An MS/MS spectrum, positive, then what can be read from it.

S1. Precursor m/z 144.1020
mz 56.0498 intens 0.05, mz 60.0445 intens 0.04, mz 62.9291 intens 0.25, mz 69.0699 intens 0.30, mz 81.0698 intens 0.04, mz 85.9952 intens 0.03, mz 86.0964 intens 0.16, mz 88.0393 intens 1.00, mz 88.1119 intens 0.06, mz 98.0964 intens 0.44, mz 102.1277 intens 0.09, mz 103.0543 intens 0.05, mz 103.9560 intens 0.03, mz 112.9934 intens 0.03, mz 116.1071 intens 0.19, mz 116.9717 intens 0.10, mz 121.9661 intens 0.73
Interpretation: Ion formula C7H14NO2+; adduct and structure open. Eluted at 384 s.
Peaks:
116.1071: C6H14NO+ loss of CO
98.0964: C6H12N+ loss of CH2O2
88.1119: C5H14N+ loss of C2O2
88.0393: C3H6NO2+ loss of C4H8
86.0964: C5H12N+ loss of C2H2O2
81.0698: C6H9+ loss of CH5NO2
69.0699: C5H9+ loss of C2H5NO2
56.0498: C3H6N+ loss of C4H8O2

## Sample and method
Source: Mus musculus
Mass spectrometer: Q Exactive
Title: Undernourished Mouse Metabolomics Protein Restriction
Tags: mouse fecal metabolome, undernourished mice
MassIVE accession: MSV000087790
